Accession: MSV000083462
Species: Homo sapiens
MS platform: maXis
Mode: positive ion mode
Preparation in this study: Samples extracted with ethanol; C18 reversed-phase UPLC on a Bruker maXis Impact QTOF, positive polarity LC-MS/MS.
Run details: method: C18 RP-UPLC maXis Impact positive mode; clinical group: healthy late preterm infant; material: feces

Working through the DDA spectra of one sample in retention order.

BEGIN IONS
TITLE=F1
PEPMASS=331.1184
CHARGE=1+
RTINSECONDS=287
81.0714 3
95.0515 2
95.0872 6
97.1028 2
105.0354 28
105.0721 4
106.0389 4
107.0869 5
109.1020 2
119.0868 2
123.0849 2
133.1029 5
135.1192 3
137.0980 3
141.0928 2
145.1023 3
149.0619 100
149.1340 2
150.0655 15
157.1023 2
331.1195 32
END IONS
C18H19O6+; most likely C18H18O6 as [M+H]+. No structure assigned. Estimated probability 0.91.
Possible structures for C18H18O6 [M+H]+ (probability): O=C(OCCOOCCOC(=O)c1ccccc1)c1ccccc1 (in silico), p=11%; O=C(OCCOCCOC(=O)c1ccccc1O)c1ccccc1 (in silico), p=4%; none of these, p=85%
Fragment ions: 95.0872: C7H11+; 105.0354: C7H5O+; 105.0721: C8H9+; 107.0869: C8H11+; 133.1029: C10H13+; 149.0619: C9H9O2+; 331.1195: C18H19O6+ (precursor)

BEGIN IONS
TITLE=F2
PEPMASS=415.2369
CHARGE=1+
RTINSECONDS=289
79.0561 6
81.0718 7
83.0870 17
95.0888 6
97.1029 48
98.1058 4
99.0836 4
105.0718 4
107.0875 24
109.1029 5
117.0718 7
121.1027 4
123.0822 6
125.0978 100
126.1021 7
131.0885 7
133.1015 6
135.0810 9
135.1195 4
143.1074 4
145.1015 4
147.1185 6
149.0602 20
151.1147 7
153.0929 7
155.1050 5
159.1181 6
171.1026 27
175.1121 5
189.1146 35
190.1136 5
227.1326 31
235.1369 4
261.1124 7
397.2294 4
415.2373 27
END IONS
The ion is C21H35O8+. Estimated probability 0.94.
Fragment ions: 79.0561: C6H7+; 81.0718: C6H9+; 83.0870: C6H11+; 97.1029: C7H13+; 105.0718: C8H9+; 107.0875: C8H11+; 109.1029: C8H13+; 117.0718: C9H9+; 121.1027: C9H13+; 123.0822: C8H11O+; 125.0978: C8H13O+; 133.1015: C10H13+; 135.0810: C9H11O+; 145.1015: C11H13+; 147.1185: C11H15+; 149.0602: C9H9O2+; 153.0929: C9H13O2+; 159.1181: C12H15+; 171.1026: C9H15O3+; 175.1121: C12H15O+; 189.1146: C9H17O4+; 235.1369: C14H19O3+; 415.2373: C21H35O8+ (precursor)

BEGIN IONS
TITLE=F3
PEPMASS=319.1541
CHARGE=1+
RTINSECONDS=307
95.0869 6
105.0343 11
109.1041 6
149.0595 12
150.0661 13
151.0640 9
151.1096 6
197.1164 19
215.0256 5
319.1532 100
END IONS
C16H24NaO5+; most likely C16H24O5 as [M+Na]+. No structure assigned. Likely class: Benzene and substituted derivatives. Estimated probability 0.94.
Possible structures for C16H24O5 [M+Na]+ (probability): 2-[2-(2-propoxyethoxy)ethoxy]ethyl benzoate, CCCOCCOCCOCCOC(=O)c1ccccc1 (in silico), p=13%; 2-[2-(2-hydroxypropoxy)propoxy]propyl benzoate, CC(O)COC(C)COC(C)COC(=O)c1ccccc1, p=8%; CC(CO)OCC(C)OCC(C)OC(=O)c1ccccc1, p=6%; 2-[2-(2-propan-2-yloxyethoxy)ethoxy]ethyl benzoate, CC(C)OCCOCCOCCOC(=O)c1ccccc1, p=5%; none of these, p=68%
Fragment ions: 95.0869: C7H11+; 105.0343: C7H5O+; 151.1096: C8H16NaO+; 319.1532: C16H24NaO5+ (precursor)

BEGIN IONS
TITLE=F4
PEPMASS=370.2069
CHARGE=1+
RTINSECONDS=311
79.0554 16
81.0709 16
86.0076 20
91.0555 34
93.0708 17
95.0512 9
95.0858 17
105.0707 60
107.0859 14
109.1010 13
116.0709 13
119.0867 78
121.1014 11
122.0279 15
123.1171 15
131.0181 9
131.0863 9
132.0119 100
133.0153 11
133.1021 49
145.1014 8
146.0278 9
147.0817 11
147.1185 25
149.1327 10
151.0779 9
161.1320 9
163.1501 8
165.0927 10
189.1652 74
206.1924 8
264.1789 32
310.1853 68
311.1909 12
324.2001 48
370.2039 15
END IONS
C19H32NO4S+; most likely C19H31NO4S as [M+H]+. No structure assigned. Likely class: Carboxylic acids and derivatives. Estimated probability 0.91.
Fragment ions: 79.0554: C6H7+; 81.0709: C6H9+; 86.0076: C3H4NS+; 91.0555: C7H7+; 93.0708: C7H9+; 95.0512: C6H7O+; 95.0858: C7H11+; 105.0707: C8H9+; 107.0859: C8H11+; 109.1010: C8H13+; 116.0709: C5H10NO2+; 119.0867: C9H11+; 121.1014: C9H13+; 122.0279: C3H8NO2S+; 123.1171: C9H15+; 131.0181: C5H7O2S+; 131.0863: C10H11+; 132.0119: C4H6NO2S+; 133.1021: C10H13+; 145.1014: C11H13+; 146.0278: C5H8NO2S+; 147.0817: C10H11O+; 147.1185: C11H15+; 149.1327: C11H17+; 161.1320: C12H17+; 163.1501: C12H19+; 165.0927: C10H13O2+; 189.1652: C14H21+; 206.1924: C14H24N+; 310.1853: C17H28NO2S+ (C2H4O2 lost); 324.2001: C18H30NO2S+ (CH2O2 lost); 370.2039: C19H32NO4S+ (precursor)

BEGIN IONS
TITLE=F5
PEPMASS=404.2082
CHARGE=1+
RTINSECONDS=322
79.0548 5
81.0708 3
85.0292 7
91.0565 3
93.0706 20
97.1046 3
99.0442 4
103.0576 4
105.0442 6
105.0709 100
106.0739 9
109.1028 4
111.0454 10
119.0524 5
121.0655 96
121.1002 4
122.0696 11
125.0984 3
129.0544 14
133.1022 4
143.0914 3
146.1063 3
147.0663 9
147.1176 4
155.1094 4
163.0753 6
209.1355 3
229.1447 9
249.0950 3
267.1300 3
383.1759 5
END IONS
C22H30NO6+; most likely C22H26O6 as [M+NH4]+. No structure assigned. Estimated probability 0.93.
Possible structures for C22H26O6 [M+NH4]+ (probability): Cc1ccc(C2OC3COC(c4ccc(C)cc4)OC3C(C(O)CO)O2)cc1, p=47%; Cc1ccc(C2OCC(C(O)C(O)C3COC(c4ccc(C)cc4)O3)O2)cc1, p=9%; Cc1ccccc1C1OC2COC(c3ccccc3C)OC2C(C(O)CO)O1, p=4%; Cc1ccc(C2OCC(C3OC(c4ccc(C)cc4)OC3C(O)CO)O2)cc1, p=3%; none of these, p=37%
Fragment ions: 79.0548: C6H7+; 85.0292: C4H5O2+; 93.0706: C7H9+; 99.0442: C5H7O2+; 105.0709: C8H9+; 109.1028: C8H13+; 111.0454: C6H7O2+; 121.0655: C8H9O+; 129.0544: C6H9O3+; 147.0663: C6H11O4+; 147.1176: C11H15+; 163.0753: C10H11O2+; 229.1447: C12H21O4+

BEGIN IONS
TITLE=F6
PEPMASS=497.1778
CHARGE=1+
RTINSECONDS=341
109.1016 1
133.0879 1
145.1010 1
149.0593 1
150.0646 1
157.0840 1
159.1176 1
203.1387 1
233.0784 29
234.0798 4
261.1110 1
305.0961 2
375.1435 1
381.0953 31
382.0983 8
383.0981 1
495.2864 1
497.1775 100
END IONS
C25H30NaO9+; most likely C25H30O9 as [M+Na]+. No structure assigned. Estimated probability 0.92.
Fragment ions: 157.0840: C6H14NaO3+; 233.0784: C11H14NaO4+; 381.0953: C19H18NaO7+; 497.1775: C25H30NaO9+ (precursor)

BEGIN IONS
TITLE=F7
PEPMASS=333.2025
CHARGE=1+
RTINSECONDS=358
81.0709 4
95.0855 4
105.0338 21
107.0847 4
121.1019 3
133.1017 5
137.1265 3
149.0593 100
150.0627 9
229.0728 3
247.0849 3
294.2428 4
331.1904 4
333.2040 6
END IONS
The ion is C18H30NaO4+. This ion alone may not settle the call. Estimated probability 0.92.
Fragment ions: 81.0709: C6H9+; 105.0338: C7H5O+; 133.1017: C10H13+; 333.2040: C18H30NaO4+ (precursor)

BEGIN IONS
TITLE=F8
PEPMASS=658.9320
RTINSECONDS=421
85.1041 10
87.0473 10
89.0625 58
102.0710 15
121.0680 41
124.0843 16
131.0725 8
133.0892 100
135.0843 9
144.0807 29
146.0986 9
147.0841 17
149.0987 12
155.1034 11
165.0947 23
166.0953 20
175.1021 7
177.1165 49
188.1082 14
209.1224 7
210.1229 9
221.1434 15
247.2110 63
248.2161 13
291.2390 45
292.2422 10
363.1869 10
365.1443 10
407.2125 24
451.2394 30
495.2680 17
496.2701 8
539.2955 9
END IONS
No annotation.

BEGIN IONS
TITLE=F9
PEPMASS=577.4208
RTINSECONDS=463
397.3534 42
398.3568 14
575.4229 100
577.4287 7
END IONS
Unassigned.

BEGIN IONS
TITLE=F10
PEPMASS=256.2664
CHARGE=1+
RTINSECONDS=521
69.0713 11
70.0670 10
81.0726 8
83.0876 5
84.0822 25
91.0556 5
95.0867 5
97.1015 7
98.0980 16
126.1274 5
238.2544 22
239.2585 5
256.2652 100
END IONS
C16H34NO+; most likely C16H33NO as [M+H]+. No structure assigned. Estimated probability 0.98.
Fragment ions: 69.0713: C5H9+; 70.0670: C4H8N+; 83.0876: C6H11+; 84.0822: C5H10N+; 95.0867: C7H11+; 97.1015: C7H13+; 98.0980: C6H12N+; 126.1274: C8H16N+; 238.2544: C16H32N+ (H2O lost); 256.2652: C16H34NO+ (precursor)

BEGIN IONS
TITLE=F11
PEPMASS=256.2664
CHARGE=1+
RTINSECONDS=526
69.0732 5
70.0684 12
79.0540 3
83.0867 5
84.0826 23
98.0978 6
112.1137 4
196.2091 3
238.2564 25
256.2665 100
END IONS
C16H34NO+; most likely C16H33NO as [M+H]+. No structure assigned. Estimated probability 0.97.
Fragment ions: 79.0540: C6H7+; 83.0867: C6H11+; 84.0826: C5H10N+; 98.0978: C6H12N+; 112.1137: C7H14N+; 196.2091: C13H26N+ (C3H8O lost); 238.2564: C16H32N+ (H2O lost); 256.2665: C16H34NO+ (precursor)

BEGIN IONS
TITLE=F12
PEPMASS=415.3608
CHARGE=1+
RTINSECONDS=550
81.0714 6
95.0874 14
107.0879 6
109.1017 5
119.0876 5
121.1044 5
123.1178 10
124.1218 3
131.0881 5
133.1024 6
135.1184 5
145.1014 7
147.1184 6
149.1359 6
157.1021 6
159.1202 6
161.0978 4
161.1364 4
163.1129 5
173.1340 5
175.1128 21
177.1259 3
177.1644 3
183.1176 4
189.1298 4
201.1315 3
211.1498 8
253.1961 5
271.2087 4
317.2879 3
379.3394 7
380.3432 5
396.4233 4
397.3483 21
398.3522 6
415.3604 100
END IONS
C28H47O2+; most likely C28H46O2 as [M+H]+. No structure assigned. Likely class: Steroids and steroid derivatives. Estimated probability 0.71.
Possible structures for C28H46O2 [M+H]+ (probability): CC(CCCC(C)(C)C)C1CCC2C3C(=O)C=C4CC(O)CCC4(C)C3CCC12C, p=7%; C=C(CCC(C)C1CCC2C3C(O)C(O)C4=CCCCC4(C)C3CCC12C)C(C)C, p=3%; none of these, p=90%
Fragment ions: 81.0714: C6H9+; 95.0874: C7H11+; 107.0879: C8H11+; 109.1017: C8H13+; 119.0876: C9H11+; 123.1178: C9H15+; 133.1024: C10H13+; 135.1184: C10H15+; 145.1014: C11H13+; 147.1184: C11H15+; 157.1021: C12H13+; 161.0978: C11H13O+; 163.1129: C11H15O+; 173.1340: C13H17+; 175.1128: C12H15O+; 177.1644: C13H21+; 183.1176: C14H15+; 189.1298: C13H17O+; 211.1498: C16H19+; 271.2087: C19H27O+; 317.2879: C22H37O+ (C6H10O lost); 379.3394: C28H43+ (2 H2O lost); 397.3483: C28H45O+ (H2O lost); 415.3604: C28H47O2+ (precursor)

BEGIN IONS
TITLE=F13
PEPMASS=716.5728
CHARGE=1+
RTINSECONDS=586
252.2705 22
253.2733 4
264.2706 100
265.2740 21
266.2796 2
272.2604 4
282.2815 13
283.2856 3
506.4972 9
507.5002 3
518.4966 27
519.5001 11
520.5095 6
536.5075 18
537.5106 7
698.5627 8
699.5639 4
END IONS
C40H78NO9+; most likely C40H77NO9 as [M+H]+. No structure assigned. Estimated probability 1.00.
Fragment ions: 252.2705: C17H34N+; 264.2706: C18H34N+; 272.2604: C16H34NO2+; 282.2815: C18H36NO+; 506.4972: C33H64NO2+; 518.4966: C34H64NO2+; 520.5095: C34H66NO2+; 536.5075: C34H66NO3+; 698.5627: C40H76NO8+ (H2O lost)

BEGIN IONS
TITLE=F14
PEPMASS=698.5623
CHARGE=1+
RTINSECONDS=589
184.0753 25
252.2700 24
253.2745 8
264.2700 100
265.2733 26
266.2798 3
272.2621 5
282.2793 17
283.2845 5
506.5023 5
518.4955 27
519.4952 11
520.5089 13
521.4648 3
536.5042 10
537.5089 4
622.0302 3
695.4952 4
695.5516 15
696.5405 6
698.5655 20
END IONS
Fragments are those of a hexosylceramide. Mass fits HexCer 18:1;O2/16:1, C40H75NO8, as [M+H]+.
Fragment ions: 252.2700: C17H34N+; 264.2700: C18H34N+; 272.2621: C16H34NO2+; 282.2793: C18H36NO+; 518.4955: C34H64NO2+; 519.4952: C38H63+; 520.5089: C34H66NO2+; 536.5042: C34H66NO3+; 698.5655: C40H76NO8+ (precursor)

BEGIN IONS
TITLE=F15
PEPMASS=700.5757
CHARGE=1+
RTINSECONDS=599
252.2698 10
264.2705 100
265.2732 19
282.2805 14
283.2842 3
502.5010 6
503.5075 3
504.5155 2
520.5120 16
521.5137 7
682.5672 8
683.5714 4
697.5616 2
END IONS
HexCer 18:1;O2/16:0, C40H77NO8, [M+H]+; hexosylceramide by its class-specific fragments.
Fragment ions: 252.2698: C17H34N+; 264.2705: C18H34N+; 282.2805: C18H36NO+; 502.5010: C34H64NO+; 520.5120: C34H66NO2+; 682.5672: C40H76NO7+ (H2O lost)

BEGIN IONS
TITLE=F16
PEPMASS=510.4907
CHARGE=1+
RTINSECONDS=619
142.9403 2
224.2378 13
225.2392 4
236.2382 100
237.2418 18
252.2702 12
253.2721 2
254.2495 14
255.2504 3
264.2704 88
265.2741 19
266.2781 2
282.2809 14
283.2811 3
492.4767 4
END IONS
Lipid: Cer 32:1;O2 (C32H63NO3, [M+H]+).
Fragment ions: 224.2378: C15H30N+; 236.2382: C16H30N+; 252.2702: C17H34N+; 254.2495: C16H32NO+; 264.2704: C18H34N+; 282.2809: C18H36NO+; 492.4767: C32H62NO2+ (H2O lost)

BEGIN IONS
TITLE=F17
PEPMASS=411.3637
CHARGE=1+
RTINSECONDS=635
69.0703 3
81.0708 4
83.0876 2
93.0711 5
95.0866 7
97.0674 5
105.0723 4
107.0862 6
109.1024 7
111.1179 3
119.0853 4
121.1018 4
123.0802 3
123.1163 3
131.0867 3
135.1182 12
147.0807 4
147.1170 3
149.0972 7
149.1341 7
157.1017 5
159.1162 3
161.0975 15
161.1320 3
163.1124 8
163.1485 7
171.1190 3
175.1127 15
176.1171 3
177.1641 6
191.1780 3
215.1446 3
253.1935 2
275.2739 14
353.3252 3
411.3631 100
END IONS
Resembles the [M+H]+ spectrum of a known compound (CC(C)CCCC(C)C1CCC2C3=CC=C4CC(=O)CCC4(C)C3CCC21C, m/z 383.3308); the precursor differs by +C2H4. That gives C29H46O ([M+H]+). The link is tentative.
Fragment ions: 95.0866: C7H11+; 107.0862: C8H11+; 109.1024: C8H13+; 119.0853: C9H11+; 121.1018: C9H13+; 123.0802: C8H11O+; 123.1163: C9H15+; 131.0867: C10H11+; 135.1182: C10H15+; 147.0807: C10H11O+; 147.1170: C11H15+; 149.0972: C10H13O+; 149.1341: C11H17+; 157.1017: C12H13+; 159.1162: C12H15+; 161.0975: C11H13O+; 161.1320: C12H17+; 163.1124: C11H15O+; 163.1485: C12H19+; 171.1190: C13H15+; 175.1127: C12H15O+; 177.1641: C13H21+; 215.1446: C15H19O+; 275.2739: C20H35+; 353.3252: C26H41+ (C3H6O lost); 411.3631: C29H47O+ (precursor)

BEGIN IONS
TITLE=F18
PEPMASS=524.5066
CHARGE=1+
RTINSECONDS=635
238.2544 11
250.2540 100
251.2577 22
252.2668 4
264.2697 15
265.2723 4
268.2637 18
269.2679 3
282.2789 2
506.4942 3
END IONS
C33H66NO3+; most likely C33H65NO3 as [M+H]+. No structure assigned. Estimated probability 1.00.
Fragment ions: 238.2544: C16H32N+; 250.2540: C17H32N+; 264.2697: C18H34N+; 268.2637: C17H34NO+
